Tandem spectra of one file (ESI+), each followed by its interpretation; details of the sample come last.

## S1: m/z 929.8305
67.0551	98	C5H7+
68.0585	23
69.0708	64	C5H9+
70.0741	15
79.0551	50	C6H7+
80.0583	15
81.0707	100	C6H9+
82.0739	29
83.0863	38	C6H11+
84.0898	13
91.0550	24	C7H7+
93.0706	55	C7H9+
94.0740	13
95.0863	83	C7H11+
96.0896	28
97.1018	22	C7H13+
105.0704	16	C8H9+
107.0859	26	C8H11+
109.1018	26	C8H13+
121.1017	31	C9H13+
122.1049	15
135.1172	15	C10H15+
576.5063	16
577.5115	22	C36H67NO4+•
602.5196	13	C38H68NO4+
603.5276	23	C38H69NO4+•
604.5328	29	C38H70NO4+
605.5414	25	C38H71NO4+•
606.5468	17
628.5408	28
629.5424	65	C40H71NO4+•
630.5477	66	C40H72NO4+
631.5580	29	C40H73NO4+•
632.5617	20
657.5711	18	C42H75NO4+•
658.5772	18
-> The ion is C58H109N2O6+. This ion alone may not settle the call. (p = 0.91). Eluted at 641 s. CE 40.

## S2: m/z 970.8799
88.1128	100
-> The ion is C62H116NO6+. Class: Glycerolipids. (p = 0.90). Eluted at 643 s. CE 40.

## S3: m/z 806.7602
57.0344	25	C3H5O+
57.0708	79	C4H9+
67.0551	15	C5H7+
69.0708	44	C5H9+
71.0864	53	C5H11+
79.0552	6	C6H7+
81.0707	17	C6H9+
83.0864	28	C6H11+
85.1020	29	C6H13+
93.0706	6	C7H9+
95.0862	14	C7H11+
97.1019	21	C7H13+
99.1177	2
107.0860	3
109.1018	7	C8H13+
111.0813	3
111.1175	6	C8H15+
121.1015	7	C9H13+
123.1175	3
135.1170	4
301.7915	5
307.3004	2
507.4797	5	C33H63O3+
521.4584	6	C33H61O4+
533.4943	10
535.5099	100	C35H67O3+
547.4729	10
561.5253	17
563.5414	7	C37H71O3+
-> Ion C51H100NO5+, likely [M+NH4]+ of C51H96O5; structure open. Class: Glycerolipids. (p = 0.91). Eluted at 644 s. CE 40.

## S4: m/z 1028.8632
79.0551	76	C6H7+
81.0708	99	C6H9+
83.0863	30	C6H11+
88.1128	17
91.0551	100	C7H7+
93.0707	76	C7H9+
95.0497	16	C6H7O+
95.0863	79	C7H11+
97.1019	22	C7H13+
105.0705	54	C8H9+
107.0862	40	C8H11+
109.1018	31	C8H13+
117.0705	33	C9H9+
119.0861	35	C9H11+
121.1017	43	C9H13+
123.1175	12	C9H15+
129.0702	20	C10H9+
131.0859	37	C10H11+
133.1016	25	C10H13+
135.1170	26	C10H15+
143.0863	13	C11H11+
145.1016	26	C11H13+
157.1018	11	C12H13+
159.1172	18	C12H15+
161.1331	11	C12H17+
171.1169	12	C13H15+
339.2905	20	C21H39O3+
575.5055	19	C37H67O4+
627.5372	14	C41H71O4+
653.5490	11
655.5670	40
677.5488	19
683.6011	15	C45H79O4+
705.5868	20	C47H77O4+
729.5820	33
757.6124	13
-> The ion is C67H114NO6+. (p = 0.92). Eluted at 645 s. CE 40.

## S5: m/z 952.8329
67.0551	100	C5H7+
69.0708	63	C5H9+
71.0865	14	C5H11+
79.0551	57	C6H7+
81.0707	100	C6H9+
83.0864	38	C6H11+
88.1129	26
91.0550	57	C7H7+
93.0707	61	C7H9+
95.0863	73	C7H11+
97.1020	25	C7H13+
105.0705	33	C8H9+
107.0861	26	C8H11+
109.1018	30	C8H13+
117.0704	11	C9H9+
119.0861	22	C9H11+
121.1016	40	C9H13+
123.1174	10	C9H15+
131.0860	17	C10H11+
133.1015	16	C10H13+
135.1171	24	C10H15+
145.1016	13	C11H13+
149.1331	10	C11H17+
297.2578	8
315.2683	14
339.2899	22
549.4895	10	C35H65O4+
575.5051	23	C37H67O4+
601.5214	22	C39H69O4+
603.5364	70	C39H71O4+
627.5357	12
629.5522	15	C41H73O4+
653.5517	86
655.5677	19
679.5657	9
681.5828	24
-> The ion is C61H110NO6+. Class: Glycerolipids. (p = 1.00). Eluted at 649 s. CE 40.

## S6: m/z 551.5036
55.0552	11	C4H7+
57.0708	71	C4H9+
67.0551	21	C5H7+
69.0707	12	C5H9+
71.0864	43	C5H11+
79.0552	2
81.0707	27	C6H9+
83.0864	15	C6H11+
85.1020	22	C6H13+
95.0863	35	C7H11+
97.1019	8	C7H13+
109.1018	16	C8H13+
111.1171	2
123.1173	6	C9H15+
137.1326	3	C10H17+
239.2373	14
301.7991	3
327.0790	2
495.2664	1
551.5043	100	C35H67O4+ precursor
-> The ion is C35H67O4+. (p = 1.00). Eluted at 655 s. CE 40.

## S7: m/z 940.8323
67.0551	71	C5H7+
69.0707	47	C5H9+
71.0864	9	C5H11+
79.0550	46	C6H7+
81.0707	71	C6H9+
83.0863	33	C6H11+
91.0549	24	C7H7+
93.0706	50	C7H9+
95.0863	59	C7H11+
97.1018	18	C7H13+
105.0704	12	C8H9+
107.0860	22	C8H11+
109.1017	24	C8H13+
119.0858	8	C9H11+
121.1016	30	C9H13+
123.1174	9	C9H15+
131.0860	6	C10H11+
133.1014	8	C10H13+
135.1171	19	C10H15+
149.1327	9	C11H17+
265.2531	7
285.2581	10
301.8013	6
303.2692	12	C21H35O+
339.2894	15
589.5190	16
591.5351	6
603.5353	70
615.5398	8	C40H71O4+
617.5497	8
627.5328	6
641.5513	100
643.5634	7
655.5667	9
667.5703	6	C44H75O4+
669.5817	11
-> Lipid: TG 57:5 (C60H106O6, [M+NH4]+). Eluted at 656 s. CE 40.

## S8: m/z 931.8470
67.0551	99	C5H7+
68.0586	23
69.0708	73	C5H9+
70.0741	15
74.0973	58	C4H12N+
79.0552	37	C6H7+
81.0707	100	C6H9+
82.0742	25
83.0864	44	C6H11+
84.0897	15
88.1127	9	C5H14N+
91.0551	12	C7H7+
93.0707	34	C7H9+
94.0741	11
95.0863	82	C7H11+
96.0897	32
97.1017	32	C7H13+
98.1051	11
102.1283	19	C6H16N+
107.0857	23	C8H11+
109.1018	29	C8H13+
110.1054	11
121.1015	28	C9H13+
135.1171	11	C10H15+
577.5092	12	C36H67NO4+•
578.5153	9
603.5310	20
604.5407	35
605.5427	50	C38H71NO4+•
606.5436	34
629.5566	11	C41H73O4+
630.5554	44
631.5575	100	C40H73NO4+•
632.5613	82
659.5877	12	C42H77NO4+•
660.5909	14
-> The ion is C58H111N2O6+. This ion alone may not settle the call. (p = 0.95). Eluted at 656 s. CE 40.

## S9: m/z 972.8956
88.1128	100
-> The ion is C62H118NO6+. Class: Glycerolipids. (p = 0.93). Eluted at 661 s. CE 40.

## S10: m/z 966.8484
67.0551	92	C5H7+
69.0708	57	C5H9+
71.0864	19	C5H11+
74.0974	38
79.0551	63	C6H7+
81.0707	100	C6H9+
83.0864	41	C6H11+
85.1023	13	C6H13+
88.1130	21
91.0550	67	C7H7+
93.0706	61	C7H9+
95.0499	11	C6H7O+
95.0863	74	C7H11+
97.1020	21	C7H13+
102.1282	11
105.0705	33	C8H9+
107.0862	30	C8H11+
109.1017	31	C8H13+
117.0705	10	C9H9+
119.0861	23	C9H11+
121.1017	43	C9H13+
123.1172	11	C9H15+
131.0858	22	C10H11+
133.1015	16	C10H13+
135.1172	27	C10H15+
145.1017	15	C11H13+
339.2895	19
589.5208	12	C38H69O4+
603.5356	39
615.5370	13	C40H71O4+
617.5536	10	C40H73O4+
629.5501	14
641.5484	11
643.5676	15
667.5673	50
695.6010	11	C46H79O4+
-> The ion is C62H112NO6+. (p = 0.92). Eluted at 663 s. CE 40.

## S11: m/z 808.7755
57.0344	30	C3H5O+
57.0708	100	C4H9+
67.0551	9	C5H7+
69.0707	21	C5H9+
71.0864	73	C5H11+
79.0550	3
81.0706	11	C6H9+
83.0863	16	C6H11+
85.1020	40	C6H13+
93.0710	2
95.0861	9	C7H11+
97.1018	13	C7H13+
99.1178	4
109.1018	5	C8H13+
111.1174	4
121.1017	3
281.2846	2
301.7838	5
509.4934	12
523.4727	4
535.5091	80
535.6038	2
537.5250	56
537.6196	2
549.4882	16
563.5407	23
-> Ion C51H102NO5+, likely [M+NH4]+ of C51H98O5; structure open. (p = 0.98). Eluted at 666 s. CE 40.

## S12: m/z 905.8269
67.0551	6	C5H7+
69.0707	4	C5H9+
71.0864	5	C5H11+
79.0550	2
81.0707	6	C6H9+
83.0863	3
88.1128	100	C5H14N+
89.1160	8
93.0704	3
95.0862	6	C7H11+
96.0896	2
579.5249	2
604.5375	3
605.5429	5
606.5491	5	C38H72NO4+
607.5586	3
632.5618	2
-> The ion is C56H109N2O6+. This ion alone may not settle the call. (p = 0.92). Eluted at 667 s. CE 40.

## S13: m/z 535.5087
55.0551	9	C4H7+
57.0344	37	C3H5O+
57.0708	100	C4H9+
67.0551	4
69.0708	12	C5H9+
71.0864	75	C5H11+
81.0707	5	C6H9+
83.0863	9	C6H11+
85.1020	44	C6H13+
95.0861	5	C7H11+
97.1019	7	C7H13+
99.1175	5	C7H15+
111.1175	3
121.1020	3
237.2224	2
301.7788	3
535.5095	41	C35H67O3+ precursor
-> Precursor ion composition C35H67O3+; no structure assigned. Co-elutes with S11, which gives this ion as a fragment: possibly formed in the source. Eluted at 668 s. CE 40.

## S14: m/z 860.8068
67.0551	31	C5H7+
69.0708	100	C5H9+
71.0864	38	C5H11+
79.0551	10	C6H7+
81.0707	36	C6H9+
83.0863	71	C6H11+
85.1020	21	C6H13+
91.0549	2
93.0706	11	C7H9+
95.0863	30	C7H11+
97.0655	2
97.1019	50	C7H13+
107.0860	6	C8H11+
109.1016	12	C8H13+
111.0812	2
111.1174	15	C8H15+
121.1014	10	C9H13+
123.1173	5	C9H15+
125.1329	5	C9H17+
135.1168	7	C10H15+
137.1331	3
149.1331	4	C11H17+
163.1493	2
219.2109	2
289.2892	3
301.7801	6
307.3003	5
339.2913	3
535.5090	6
561.5246	52
563.5406	26
575.5044	22
587.5396	19
589.5565	72
601.5206	4
-> Ion C55H106NO5+, likely [M+NH4]+ of C55H102O5; structure open. Class: Glycerolipids. (p = 0.97). Eluted at 670 s. CE 40.

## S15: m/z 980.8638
69.0708	66	C5H9+
71.0863	17	C5H11+
79.0550	61	C6H7+
81.0707	100	C6H9+
83.0863	42	C6H11+
85.1019	9	C6H13+
88.1129	15
91.0550	56	C7H7+
93.0706	62	C7H9+
95.0862	88	C7H11+
97.1018	25	C7H13+
105.0705	35	C8H9+
107.0861	27	C8H11+
109.1017	33	C8H13+
117.0705	13	C9H9+
119.0860	21	C9H11+
121.1016	41	C9H13+
123.1173	12	C9H15+
131.0858	21	C10H11+
133.1014	16	C10H13+
135.1171	24	C10H15+
145.1015	15	C11H13+
339.2897	24
343.2999	9
575.5038	29
577.5200	31
603.5359	51
629.5511	19
631.5680	16	C41H75O4+
653.5533	11	C43H73O4+
655.5666	14
657.5821	10
681.5825	83
683.5992	9	C45H79O4+
707.5999	19	C47H79O4+
709.6153	27	C47H81O4+
-> The ion is C63H114NO6+. Class: Glycerolipids. (p = 0.92). Eluted at 671 s. CE 40.

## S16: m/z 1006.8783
71.0865	9	C5H11+
79.0551	57	C6H7+
81.0707	100	C6H9+
83.0864	40	C6H11+
88.1128	43
91.0550	58	C7H7+
93.0706	61	C7H9+
95.0862	84	C7H11+
97.1019	23	C7H13+
105.0705	32	C8H9+
107.0861	32	C8H11+
109.1018	27	C8H13+
117.0704	16	C9H9+
119.0860	22	C9H11+
121.1016	40	C9H13+
123.1174	11	C9H15+
129.0702	8	C10H9+
131.0859	25	C10H11+
133.1017	13	C10H13+
135.1171	22	C10H15+
145.1017	13	C11H13+
147.1171	9	C11H15+
149.1329	10	C11H17+
265.2534	11	C18H33O+
339.2899	12
369.3172	9	C26H41O+
601.5204	18
603.5358	52
629.5513	11
631.5661	9
655.5688	11	C43H75O4+
679.5690	8	C45H75O4+
681.5838	9	C45H77O4+
707.5990	71
709.6151	14	C47H81O4+
735.6287	11
-> The ion is C65H116NO6+. Class: Glycerolipids. (p = 0.92). Eluted at 673 s. CE 40.

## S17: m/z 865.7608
67.0551	25	C5H7+
69.0707	26	C5H9+
71.0864	35	C5H11+
72.0895	3
74.0973	10
79.0551	6	C6H7+
81.0707	28	C6H9+
83.0863	23	C6H11+
85.1020	19	C6H13+
93.0707	6	C7H9+
95.0863	32	C7H11+
96.0896	5
97.1020	14	C7H13+
107.0862	5	C8H11+
109.1019	12	C8H13+
111.0814	6	C7H11O+
121.1016	10	C9H13+
123.1174	7	C9H15+
135.1171	7	C10H15+
301.7898	12
313.2747	5	C19H37O3+
550.4893	3
552.5084	8
563.5067	9	C36H67O4+
564.5081	19
565.5199	8	C34H70NaO4+
566.5236	15
577.5210	7
578.5240	14
579.5356	7	C35H72NaO4+
580.5393	22
591.5338	13
592.5385	34
593.5560	5	C38H73O4+
594.5551	8
865.7624	100	C55H102NaO5+ precursor
-> Ion formula probably C55H102NaO5+. Eluted at 673 s. CE 40.

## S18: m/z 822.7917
57.0344	27	C3H5O+
57.0708	100	C4H9+
61.0566	3
67.0551	18	C5H7+
69.0707	42	C5H9+
71.0864	66	C5H11+
79.0554	3
81.0707	21	C6H9+
83.0864	28	C6H11+
85.1020	36	C6H13+
93.0704	4	C7H9+
95.0863	20	C7H11+
97.1019	18	C7H13+
99.1176	3
107.0857	3
109.1017	9	C8H13+
111.1175	6	C8H15+
121.1017	4	C9H13+
123.1170	3
135.1172	3
137.1330	2
151.1490	2
210.9950	2
301.7939	12
523.5162	15
535.5106	16	C35H67O3+
537.5270	11	C35H69O3+
549.5281	56	C36H69O3+
551.5432	27	C36H71O3+
563.5400	19
577.5560	10
-> Ion formula probably C52H104NO5+. Eluted at 674 s. CE 40.

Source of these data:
Sample origin: Homo sapiens
Instrument: Thermo Q Exactive HF hybrid Orbitrap
Treatment: mock infection (DMEM only)
Strain: A549
Time: 4 days
Material: A549 cells
Data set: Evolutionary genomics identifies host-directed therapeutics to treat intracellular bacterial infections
